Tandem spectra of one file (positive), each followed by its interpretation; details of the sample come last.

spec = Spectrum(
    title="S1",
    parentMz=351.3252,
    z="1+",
    peakList=[(95.0855, 0.74, "C7H11+"), (97.1011, 0.37, "C7H13+"), (109.1012, 0.95, "C8H13+"), (111.1170, 0.33, "C8H15+"), (113.0599, 0.28, "C6H9O2+"), (123.1170, 0.91, "C9H15+"), (137.1328, 1.00, "C10H17+"), (151.1484, 0.45, "C11H19+"), (165.1278, 0.30, "C11H17O+"), (165.1640, 0.30, "C12H21+"), (179.1434, 0.23, "C12H19O+"), (179.1798, 0.34, "C13H23+"), (183.1383, 0.66, "C11H19O2+"), (207.1747, 0.24, "C14H23O+"), (249.2216, 0.26, "C17H29O+"), (315.3053, 0.20, "C23H39+ loss of 2 H2O"), (333.3160, 0.62, "C23H41O+ loss of H2O"), (351.3254, 0.65, "precursor")]
)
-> Composition C23H43O2+; not identified further. RT = 2070 s

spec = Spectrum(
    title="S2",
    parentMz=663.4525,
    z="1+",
    peakList=[(383.1413, 0.07, "C22H24O4P+"), (439.2039, 0.71, "C26H32O4P+"), (495.2664, 1.00, "C30H40O4P+"), (551.3290, 0.52, "C34H48O4P+"), (607.3918, 0.06, "C38H56O4P+ loss of C4H8")]
)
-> C42H63O4P, seen as [M+H]+. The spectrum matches Tris(2,4-di-tert-butylphenyl)phosphate, CC(C)(C)c1ccc(OP(=O)(Oc2ccc(C(C)(C)C)cc2C(C)(C)C)Oc2ccc(C(C)(C)C)cc2C(C)(C)C)c(C(C)(C)C)c1 (MSI level 2). Compound class: Organic phosphoric acids and derivatives. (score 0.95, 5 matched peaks). RT = 2123 s

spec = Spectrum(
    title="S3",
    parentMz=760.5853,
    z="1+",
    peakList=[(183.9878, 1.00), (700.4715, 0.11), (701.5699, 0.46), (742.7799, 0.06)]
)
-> Not annotated. RT = 2133 s

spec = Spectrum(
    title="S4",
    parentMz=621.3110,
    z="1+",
    peakList=[(159.0811, 0.06, "C11H11O+"), (193.0420, 0.05), (213.1646, 0.07, "C16H21+"), (215.1438, 0.19, "C15H19O+"), (223.0527, 0.26, "C11H12O3P+"), (241.1959, 0.03, "C18H25+"), (243.1752, 0.06, "C17H23O+"), (271.2066, 0.36, "C19H27O+"), (279.1151, 0.36, "C15H20O3P+"), (297.1258, 0.03, "C15H22O4P+"), (335.1781, 0.25, "C19H28O3P+"), (377.0926, 0.04, "C15H23O7P2+"), (397.0614, 0.05, "C17H19O7P2+"), (433.1553, 0.24, "C19H31O7P2+"), (453.1238, 0.33, "C21H27O7P2+"), (509.1865, 0.74, "C25H35O7P2+"), (565.2497, 0.08, "C29H43O7P2+ loss of C4H8"), (621.3115, 1.00, "precursor")]
)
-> Ion C33H51O7P2+, likely [M+H]+ of C33H50O7P2; structure open. Class: Benzene and substituted derivatives. RT = 2189 s.
Candidates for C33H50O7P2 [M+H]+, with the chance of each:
- CC(C)(C)c1ccc(OP2OCC3(CO2)COP(=O)(Oc2ccc(C(C)(C)C)cc2C(C)(C)C)OC3)c(C(C)(C)C)c1, p=30%
- CC(C)(C)c1ccc(OP2(=O)OCC3(CO2)COP(=O)(c2ccc(C(C)(C)C)cc2C(C)(C)C)OC3)c(C(C)(C)C)c1 (in silico), p=4%
- not listed, p=66%

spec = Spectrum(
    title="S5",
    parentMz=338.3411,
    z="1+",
    peakList=[(95.0856, 0.04), (97.1012, 0.06, "C7H13+"), (109.1013, 0.04, "C8H13+"), (111.1170, 0.05, "C8H15+"), (114.0916, 0.05, "C6H12NO+"), (123.1171, 0.03, "C9H15+"), (128.1073, 0.05, "C7H14NO+"), (135.1172, 0.05, "C10H15+"), (142.1231, 0.04, "C8H16NO+"), (149.1329, 0.05, "C11H17+"), (156.1387, 0.03, "C9H18NO+"), (163.1487, 0.04, "C12H19+"), (184.1702, 0.03, "C11H22NO+"), (198.1859, 0.03, "C12H24NO+"), (226.2173, 0.03, "C14H28NO+"), (303.3056, 0.23, "C22H39+ loss of H2O + NH3"), (321.3162, 0.29, "C22H41O+ loss of NH3"), (338.3425, 1.00, "precursor")]
)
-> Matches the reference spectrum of FA 22:1 amide: C22H43NO, ion [M+H]+. (fatty acid amide). RT = 2224 s

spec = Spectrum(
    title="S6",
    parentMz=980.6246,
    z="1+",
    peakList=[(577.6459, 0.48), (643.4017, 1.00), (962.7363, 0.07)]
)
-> Not annotated. RT = 2239 s

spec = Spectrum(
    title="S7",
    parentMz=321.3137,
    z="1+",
    peakList=[(95.0855, 0.15, "C7H11+"), (97.1012, 0.17, "C7H13+"), (109.1013, 0.13, "C8H13+"), (111.0806, 0.04, "C7H11O+"), (111.1170, 0.11, "C8H15+"), (121.1015, 0.07, "C9H13+"), (123.1171, 0.09, "C9H15+"), (125.1328, 0.03, "C9H17+"), (135.1172, 0.09, "C10H15+"), (137.1329, 0.05, "C10H17+"), (147.0210, 0.03), (149.1329, 0.07, "C11H17+"), (163.1486, 0.04, "C12H19+"), (175.0159, 0.04), (223.0525, 0.12), (241.0633, 0.03), (303.3055, 0.25, "C22H39+ loss of H2O"), (321.3159, 1.00, "precursor")]
)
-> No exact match. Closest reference: Lactobacillic acid, CCCCCCC1CC1CCCCCCCCCC(=O)O ([M+H-H2O]+ 279.2682), shifted by +42.0470 (+C3H6). Ion formula C22H41O+. The link is tentative. RT = 2240 s

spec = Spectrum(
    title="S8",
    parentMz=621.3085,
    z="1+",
    peakList=[(159.0810, 0.06, "C11H11O+"), (193.0421, 0.05), (213.1646, 0.07, "C16H21+"), (215.1438, 0.19, "C15H19O+"), (223.0527, 0.30, "C11H12O3P+"), (241.0633, 0.04, "C11H14O4P+"), (243.1752, 0.06, "C17H23O+"), (271.2067, 0.33, "C19H27O+"), (279.1152, 0.39, "C15H20O3P+"), (297.1260, 0.04, "C15H22O4P+"), (335.1782, 0.20, "C19H28O3P+"), (377.0925, 0.04, "C15H23O7P2+"), (397.0614, 0.06, "C17H19O7P2+"), (433.1555, 0.26, "C19H31O7P2+"), (453.1241, 0.39, "C21H27O7P2+"), (509.1868, 0.82, "C25H35O7P2+"), (565.2500, 0.08, "C29H43O7P2+ loss of C4H8"), (621.3120, 1.00, "precursor")]
)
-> Ion C33H51O7P2+, likely [M+H]+ of C33H50O7P2; structure open. Class: Benzene and substituted derivatives. RT = 2252 s.
Candidates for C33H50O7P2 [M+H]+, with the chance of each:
- CC(C)(C)c1ccc(OP2OCC3(CO2)COP(=O)(Oc2ccc(C(C)(C)C)cc2C(C)(C)C)OC3)c(C(C)(C)C)c1, p=30%
- CC(C)(C)c1ccc(OP2(=O)OCC3(CO2)COP(=O)(c2ccc(C(C)(C)C)cc2C(C)(C)C)OC3)c(C(C)(C)C)c1 (in silico), p=4%
- not listed, p=66%

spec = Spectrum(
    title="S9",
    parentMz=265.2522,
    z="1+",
    peakList=[(95.0854, 0.15, "C7H11+"), (97.0648, 0.06, "C6H9O+"), (97.1011, 0.17, "C7H13+"), (107.0855, 0.05, "C8H11+"), (109.1012, 0.12, "C8H13+"), (111.0806, 0.07, "C7H11O+"), (111.1169, 0.10, "C8H15+"), (121.1013, 0.10, "C9H13+"), (123.1169, 0.06, "C9H15+"), (135.1171, 0.13, "C10H15+"), (149.1328, 0.10, "C11H17+"), (151.1484, 0.04, "C11H19+"), (163.1485, 0.06, "C12H19+"), (177.1639, 0.04, "C13H21+ loss of C5H12O"), (222.9770, 0.07), (223.9787, 0.05), (247.2426, 0.22, "C18H31+ loss of H2O"), (265.2528, 1.00, "precursor")]
)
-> Composition C18H33O+; not identified further. Class: Fatty Acyls. RT = 2286 s

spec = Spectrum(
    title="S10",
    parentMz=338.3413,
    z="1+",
    peakList=[(95.0855, 0.08), (97.1012, 0.13, "C7H13+"), (100.0757, 0.05), (109.1012, 0.08, "C8H13+"), (111.1170, 0.09, "C8H15+"), (114.0915, 0.09, "C6H12NO+"), (121.1014, 0.06, "C9H13+"), (123.1170, 0.05, "C9H15+"), (128.1072, 0.08, "C7H14NO+"), (135.1171, 0.09, "C10H15+"), (142.1231, 0.05, "C8H16NO+"), (149.1328, 0.09, "C11H17+"), (156.1387, 0.05, "C9H18NO+"), (163.1485, 0.06, "C12H19+"), (198.1857, 0.05, "C12H24NO+"), (303.3053, 0.29, "C22H39+ loss of H2O + NH3"), (321.3159, 0.28, "C22H41O+ loss of NH3"), (338.3424, 1.00, "precursor")]
)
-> FA 22:1 amide, C22H43NO, [M+H]+ (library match). (fatty acid amide). RT = 2290 s

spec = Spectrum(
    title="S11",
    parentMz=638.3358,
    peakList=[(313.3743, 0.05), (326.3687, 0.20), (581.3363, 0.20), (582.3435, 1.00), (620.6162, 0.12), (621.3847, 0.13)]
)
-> Unknown. RT = 2328 s

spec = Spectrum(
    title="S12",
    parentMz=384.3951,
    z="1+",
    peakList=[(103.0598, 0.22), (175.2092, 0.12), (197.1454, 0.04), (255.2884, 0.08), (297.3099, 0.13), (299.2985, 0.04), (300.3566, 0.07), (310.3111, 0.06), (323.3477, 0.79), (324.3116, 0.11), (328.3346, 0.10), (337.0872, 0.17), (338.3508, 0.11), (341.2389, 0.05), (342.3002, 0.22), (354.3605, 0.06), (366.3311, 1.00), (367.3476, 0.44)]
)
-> No annotation. RT = 2408 s

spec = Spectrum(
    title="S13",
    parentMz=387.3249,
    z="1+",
    peakList=[(173.0963, 0.24, "C12H13O+"), (177.0913, 0.05, "C11H13O2+"), (201.1277, 1.00, "C14H17O+"), (219.1384, 0.07, "C14H19O2+"), (243.1750, 0.04, "C17H23O+"), (387.3261, 0.96, "precursor")]
)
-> Tentative composition C26H43O2+. RT = 2429 s

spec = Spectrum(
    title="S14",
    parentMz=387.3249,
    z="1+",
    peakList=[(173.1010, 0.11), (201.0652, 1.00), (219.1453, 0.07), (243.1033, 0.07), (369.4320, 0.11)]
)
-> Unassigned. RT = 2430 s

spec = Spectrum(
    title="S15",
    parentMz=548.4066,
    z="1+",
    peakList=[(155.0107, 0.06, "C3H8O5P+"), (210.1857, 0.18), (211.1893, 0.04), (227.2120, 0.06), (376.3945, 1.00, "C26H50N+"), (394.4045, 0.49, "C26H52NO+"), (474.3713, 0.14, "C26H53NO4P+ loss of C3H6O2"), (530.3972, 0.24), (548.4072, 0.25, "precursor")]
)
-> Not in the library, but it fragments like LPE O-18:2 offset by +84.0939 = +C6H12. Formula C29H58NO6P, [M+H]+. Likely change: C6H12 more (longer chain). The link is tentative. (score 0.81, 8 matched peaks). RT = 2443 s

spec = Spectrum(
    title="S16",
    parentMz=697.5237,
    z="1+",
    peakList=[(146.9821, 0.13, "C2H5NaO4P+"), (514.4602, 1.00, "C32H61NNaO2+"), (638.4532, 0.44, "C34H66NNaO6P+ loss of C3H9N")]
)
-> Lipid SM 32:1;O2 (C37H75N2O6P, [M+Na]+); chains and positions are not fixed. RT = 2630 s

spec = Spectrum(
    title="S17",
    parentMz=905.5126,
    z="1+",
    peakList=[(265.0091, 0.05, "C6H11NaO8P+"), (283.0194, 1.00, "C6H13NaO9P+"), (286.9908, 0.31), (287.9941, 0.07), (623.5043, 0.18), (645.4862, 0.22), (905.5056, 0.10)]
)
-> Lipid PI 38:6 (C47H79O13P, [M+Na]+); chains and positions are not fixed. RT = 2635 s

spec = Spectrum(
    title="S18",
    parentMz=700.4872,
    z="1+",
    peakList=[(95.0855, 0.08, "C7H11+"), (109.1012, 0.05, "C8H13+"), (146.9821, 1.00, "C2H5NaO4P+"), (184.0736, 0.10), (211.2060, 0.09, "C14H27O+"), (413.2068, 0.06, "C19H35NaO6P+"), (495.4416, 0.36), (517.4227, 0.14, "C31H58NaO4+")]
)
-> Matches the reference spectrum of PC 28:0: C36H72NO8P, ion [M+Na]+. Compound class: phosphatidylcholine. RT = 2681 s

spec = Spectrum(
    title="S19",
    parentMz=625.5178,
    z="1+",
    peakList=[(91.0541, 0.25, "C7H7+"), (93.0697, 0.24, "C7H9+"), (95.0854, 0.51, "C7H11+"), (97.1011, 0.15, "C7H13+"), (105.0699, 0.23, "C8H9+"), (107.0856, 0.17, "C8H11+"), (109.1012, 0.32, "C8H13+"), (117.0700, 0.13, "C9H9+"), (119.0857, 0.28, "C9H11+"), (121.1013, 0.28, "C9H13+"), (131.0858, 0.23, "C10H11+"), (133.1016, 0.22, "C10H13+"), (135.1170, 0.21, "C10H15+"), (145.1015, 0.13, "C11H13+"), (203.1798, 0.21, "C15H23+"), (265.2533, 0.12, "C18H33O+"), (339.2899, 1.00, "C21H39O3+"), (625.5205, 0.75, "precursor")]
)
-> Ion C41H69O4+, likely [M+H-H2O]+ of C41H70O5; structure open. Class: Glycerolipids. RT = 2710 s

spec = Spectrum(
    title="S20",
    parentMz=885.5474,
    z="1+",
    peakList=[(184.0733, 0.08), (219.1754, 0.07, "C15H23O+"), (269.2270, 0.13, "C20H29+"), (283.0192, 0.11), (287.2381, 0.12, "C20H31O+"), (295.2431, 0.10, "C22H31+"), (313.2579, 0.21), (313.2748, 0.27, "C19H37O3+"), (329.2472, 0.06, "C22H33O2+"), (339.2897, 0.24, "C21H39O3+"), (343.2642, 0.09, "C23H35O2+"), (369.2795, 0.59, "C25H37O2+"), (387.2878, 0.04), (540.4758, 0.22), (569.4947, 0.05, "C38H65O3+"), (607.5136, 0.04, "C34H71O8+"), (625.5187, 1.00), (664.4662, 0.18)]
)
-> Ion C47H82O13P+, likely [M+H]+ of C47H81O13P; structure open. Class: Glycerophospholipids. RT = 2745 s

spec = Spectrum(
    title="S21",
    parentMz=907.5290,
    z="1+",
    peakList=[(283.0193, 1.00, "C6H13NaO9P+"), (339.2899, 0.06, "C21H39O3+"), (625.5194, 0.12), (647.5016, 0.17)]
)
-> Ion C47H81NaO13P+, likely [M+Na]+ of C47H81O13P; structure open. Class: Glycerophospholipids. RT = 2751 s

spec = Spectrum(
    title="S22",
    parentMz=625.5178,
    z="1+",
    peakList=[(91.0541, 0.27, "C7H7+"), (93.0698, 0.26, "C7H9+"), (95.0855, 0.45, "C7H11+"), (97.1012, 0.17, "C7H13+"), (105.0699, 0.25, "C8H9+"), (107.0856, 0.20, "C8H11+"), (109.1012, 0.29, "C8H13+"), (119.0857, 0.34, "C9H11+"), (121.1014, 0.32, "C9H13+"), (123.1170, 0.15, "C9H15+"), (131.0858, 0.14, "C10H11+"), (133.1015, 0.23, "C10H13+"), (135.1171, 0.27, "C10H15+"), (147.1171, 0.14, "C11H15+"), (203.1799, 0.19, "C15H23+"), (265.2532, 0.16, "C18H33O+"), (339.2900, 1.00, "C21H39O3+"), (625.5214, 0.39, "precursor")]
)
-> Ion C41H69O4+, likely [M+H-H2O]+ of C41H70O5; structure open. Class: Glycerolipids. RT = 2777 s

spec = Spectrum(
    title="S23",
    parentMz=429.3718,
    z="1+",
    peakList=[(149.0963, 0.08, "C10H13O+"), (163.1120, 0.05, "C11H15O+"), (165.0911, 0.65, "C10H13O2+"), (166.0946, 0.13), (175.1120, 0.04, "C12H15O+"), (177.0913, 0.06, "C11H13O2+"), (191.1069, 0.07, "C12H15O2+"), (205.1225, 0.10, "C13H17O2+"), (219.1385, 0.07, "C14H19O2+"), (220.1413, 0.03), (233.1538, 0.04, "C15H21O2+"), (311.2951, 0.03, "C20H39O2+"), (353.3974, 0.12), (357.3923, 0.05), (401.3420, 0.06, "C27H45O2+ loss of C2H4"), (402.3453, 0.04), (429.3727, 1.00, "precursor")]
)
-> Composition C29H49O2+; not identified further. Class: Prenol lipids. RT = 2786 s.
Candidates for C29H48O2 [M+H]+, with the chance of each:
- CC(C)=CCCC(C)CCCC(C)CCCC1(C)CCc2c(C)c(O)c(C)c(C)c2O1, p=30%
- Cc1c(C)c2c(c(C)c1O)CCC(C)(CCCC(C)CCCC(C)CCC1CC1C)O2, p=3%
- not listed, p=67%

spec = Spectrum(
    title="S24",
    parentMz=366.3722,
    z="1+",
    peakList=[(95.0855, 0.40, "C7H11+"), (97.1011, 0.62, "C7H13+"), (100.0757, 0.22, "C5H10NO+"), (109.1012, 0.33, "C8H13+"), (111.0805, 0.20, "C7H11O+"), (111.1169, 0.38, "C8H15+"), (114.0915, 0.36, "C6H12NO+"), (121.1014, 0.33, "C9H13+"), (123.1170, 0.21, "C9H15+"), (125.0963, 0.20, "C8H13O+"), (128.1072, 0.28, "C7H14NO+"), (135.1171, 0.43, "C10H15+"), (142.1230, 0.20, "C8H16NO+"), (149.1328, 0.40, "C11H17+"), (163.1485, 0.26, "C12H19+"), (331.3367, 0.52, "C24H43+ loss of H2O + NH3"), (349.3470, 0.42, "C24H45O+ loss of NH3"), (366.3735, 1.00, "precursor")]
)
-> Ion C24H48NO+, likely [M+H]+ of C24H47NO; structure open. Class: Fatty Acyls. RT = 2789 s

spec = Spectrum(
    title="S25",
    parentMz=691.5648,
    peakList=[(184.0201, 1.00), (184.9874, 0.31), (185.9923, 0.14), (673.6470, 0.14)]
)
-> No annotation. RT = 2858 s

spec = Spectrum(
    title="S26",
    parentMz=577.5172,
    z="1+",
    peakList=[(93.0698, 0.05, "C7H9+"), (95.0854, 0.55, "C7H11+"), (97.1011, 0.23, "C7H13+"), (107.0855, 0.05, "C8H11+"), (109.1012, 0.39, "C8H13+"), (111.1169, 0.10, "C8H15+"), (121.1013, 0.15, "C9H13+"), (123.1170, 0.19, "C9H15+"), (135.1170, 0.16, "C10H15+"), (137.1327, 0.10, "C10H17+"), (149.1328, 0.10, "C11H17+"), (151.1484, 0.06, "C11H19+"), (163.1485, 0.05, "C12H19+"), (165.1640, 0.05, "C12H21+"), (239.2375, 0.14, "C16H31O+"), (247.2425, 0.09, "C18H31+"), (265.2531, 0.22, "C18H33O+"), (577.5195, 1.00, "precursor")]
)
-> Composition C37H69O4+; not identified further. Class: Glycerolipids. RT = 2876 s

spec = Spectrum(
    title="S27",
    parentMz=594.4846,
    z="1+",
    peakList=[(104.1070, 1.00, "C5H14NO+"), (184.0736, 0.22, "C5H15NO4P+"), (594.4869, 0.70, "precursor")]
)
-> Composition C32H69NO6P+; not identified further. Class: Glycerophospholipids. RT = 2919 s

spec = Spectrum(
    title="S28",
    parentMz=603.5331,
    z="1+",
    peakList=[(93.0698, 0.06, "C7H9+"), (95.0854, 0.40, "C7H11+"), (97.1011, 0.21, "C7H13+"), (107.0855, 0.08, "C8H11+"), (109.1012, 0.27, "C8H13+"), (111.1169, 0.11, "C8H15+"), (121.1013, 0.22, "C9H13+"), (123.1169, 0.12, "C9H15+"), (135.1170, 0.25, "C10H15+"), (137.1327, 0.05, "C10H17+"), (149.1327, 0.14, "C11H17+"), (151.1483, 0.06, "C11H19+"), (163.1485, 0.08, "C12H19+"), (165.1639, 0.06, "C12H21+"), (247.2423, 0.15, "C18H31+"), (265.2530, 0.36, "C18H33O+"), (320.2558, 0.07), (603.5355, 1.00, "precursor")]
)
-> Ion C39H71O4+, likely [M+H-H2O]+ of C39H72O5; structure open. Class: Glycerolipids. RT = 2928 s

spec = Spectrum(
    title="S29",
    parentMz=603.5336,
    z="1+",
    peakList=[(93.0698, 0.06, "C7H9+"), (95.0854, 0.38, "C7H11+"), (97.1011, 0.18, "C7H13+"), (107.0856, 0.07, "C8H11+"), (109.1012, 0.25, "C8H13+"), (111.1169, 0.10, "C8H15+"), (121.1013, 0.20, "C9H13+"), (123.1170, 0.14, "C9H15+"), (135.1171, 0.19, "C10H15+"), (137.1328, 0.07, "C10H17+"), (149.1328, 0.11, "C11H17+"), (151.1483, 0.05, "C11H19+"), (163.1485, 0.05, "C12H19+"), (165.1640, 0.04, "C12H21+"), (247.2426, 0.09, "C18H31+"), (263.2371, 0.03, "C18H31O+"), (265.2531, 0.22, "C18H33O+"), (603.5355, 1.00, "precursor")]
)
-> Ion C39H71O4+, likely [M+H-H2O]+ of C39H72O5; structure open. Class: Glycerolipids. RT = 2988 s

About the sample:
Organism: Homo sapiens
Mass spectrometer: LTQ Orbitrap Velos
Preparation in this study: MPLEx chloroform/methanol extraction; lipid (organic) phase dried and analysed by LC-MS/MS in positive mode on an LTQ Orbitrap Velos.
Run details: material: Calu-3 2B4 cells; time: 7 hours; treatment: icMERS-CoV infection; method: lipidomics, positive mode
Title: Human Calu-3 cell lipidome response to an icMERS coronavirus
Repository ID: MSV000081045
